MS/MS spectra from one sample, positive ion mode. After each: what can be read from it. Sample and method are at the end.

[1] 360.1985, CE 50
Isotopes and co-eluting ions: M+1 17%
70.0651=999 [C4H8N+]
75.0552=403 [C2H7N2O+]
84.0444=276 [C4H6NO+]
116.0711=226 [C5H10NO2+]
175.1183=271 [C6H15N4O2+ (C7H11N3O3 lost)]
176.1226=193
185.7953=175
191.0201=158
Interpretation: C13H26N7O5+; most likely C13H25N7O5 as [M+H]+. No structure assigned. (p = 0.96). Elutes at 870 s.
Ranked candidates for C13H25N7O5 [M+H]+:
- Gly-Gln-Arg, NCC(=O)NC(CCC(N)=O)C(=O)NC(CCCN=C(N)N)C(=O)O 49%
- other 51%

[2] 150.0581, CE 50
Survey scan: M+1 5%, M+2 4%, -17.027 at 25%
47.9386=81
56.0493=999 [C3H6N+ (C2H6O2S lost)]
61.0106=579 [C2H5S+ (C3H7NO2 lost)]
74.0597=61 [C3H8NO+ (C2H4OS lost)]
87.0264=110 [C4H7S+ (CH5NO2 lost)]
102.0546=100 [C4H8NO2+ (CH4S lost)]
104.0529=319 [C4H10NS+ (CH2O2 lost)]
133.0320=301 [C5H9O2S+ (NH3 lost)]
142.8362=74
Interpretation: C5H11NO2S, seen as [M+H]+. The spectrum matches Methionine, CSCCC(N)C(=O)O (MSI level 2). Elutes at 870 s.

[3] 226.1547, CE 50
70.0651=884 [C4H8N+ (C7H12N2O2 lost)]
84.0807=360 [C5H10N+ (C6H10N2O2 lost)]
125.0711=677 [C6H9N2O+ (C5H11NO lost)]
181.1323=243
209.1283=999 [C11H17N2O2+ (NH3 lost)]
226.1560=317 [C11H20N3O2+ precursor]
Interpretation: C11H20N3O2+; most likely C11H19N3O2 as [M+H]+. No structure assigned. (p = 0.82). Elutes at 870 s.
Ranked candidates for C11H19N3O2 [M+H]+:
- NCCCCC1NC(=O)C2CCCN2C1=O 30%
- other 70%

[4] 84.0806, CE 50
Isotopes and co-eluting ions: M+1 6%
52.9767=12
55.0541=22 [C4H7+ (CH3N lost)]
56.0494=208 [C3H6N+ (C2H4 lost)]
67.0540=19 [C5H7+ (NH3 lost)]
84.0806=999 [C5H10N+ precursor]
Interpretation: The ion is C5H10N+. (p = 1.00). Elutes at 870 s.
Ranked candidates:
- Prolinol, OCC1CCCN1 as [M+H-H2O]+ 26%
- piperidin-3-ol, OC1CCCNC1 as [M+H-H2O]+ 10%
- Tetrahydropyridine, C1=CNCCC1 as [M+H]+ 5%
- other 59%

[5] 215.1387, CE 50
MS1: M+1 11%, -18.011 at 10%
70.0650=999 [C4H8N+ (C6H11NO3 lost)]
72.0809=26
215.1391=28 [C10H19N2O3+ precursor]
Interpretation: The ion is C10H19N2O3+. May be an in-source fragment. (p = 1.00). Elutes at 870 s.

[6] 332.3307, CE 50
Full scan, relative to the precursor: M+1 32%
58.0650=397 [C3H8N+]
91.0541=999 [C7H7+]
240.2685=287 [C16H34N+ (C7H8 lost)]
332.3309=361 [C23H42N+ precursor]
Interpretation: Benzyl-dimethyl-tetradecylammonium, CCCCCCCCCCCCCC[N+](C)(C)Cc1ccccc1 or a close isomer (C23H42N, [M]+). Class: Benzene and substituted derivatives. (p = 0.97). Elutes at 871 s.
Ranked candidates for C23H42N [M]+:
- Benzyl-dimethyl-tetradecylammonium, CCCCCCCCCCCCCC[N+](C)(C)Cc1ccccc1 97%
- other 3%

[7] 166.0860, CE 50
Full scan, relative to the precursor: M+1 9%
79.0545=24 [C6H7+ (C3H5NO2 lost)]
93.0701=31 [C7H9+ (C2H3NO2 lost)]
103.0542=174 [C8H7+ (CH5NO2 lost)]
107.0488=29 [C7H7O+ (C2H5NO lost)]
120.0806=999 [C8H10N+ (CH2O2 lost)]
Interpretation: Level 2: Phenylalanine | C9H11NO2 | [M+H]+ | NC(Cc1ccccc1)C(=O)O. Elutes at 869 s.

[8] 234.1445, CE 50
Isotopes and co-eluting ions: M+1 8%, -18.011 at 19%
60.0404=98
60.0439=307 [C2H6NO+ (C7H14N2O3 lost)]
84.0806=999 [C5H10N+ (C4H10N2O4 lost)]
129.1024=244 [C6H13N2O+ (C3H7NO3 lost)]
130.0865=201 [C6H12NO2+ (C3H8N2O2 lost)]
147.1128=132 [C6H15N2O2+ (C3H5NO2 lost)]
Interpretation: The ion is C9H20N3O4+. Class: Carboxylic acids and derivatives. (p = 1.00). Elutes at 871 s.

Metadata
Species: Escherichia coli
Mass spectrometer: Thermo Orbitrap Exploris 240
Treatment: untreated growth control
Material: culture supernatant
Time: 2 h
Strain: clinical isolate
Sample: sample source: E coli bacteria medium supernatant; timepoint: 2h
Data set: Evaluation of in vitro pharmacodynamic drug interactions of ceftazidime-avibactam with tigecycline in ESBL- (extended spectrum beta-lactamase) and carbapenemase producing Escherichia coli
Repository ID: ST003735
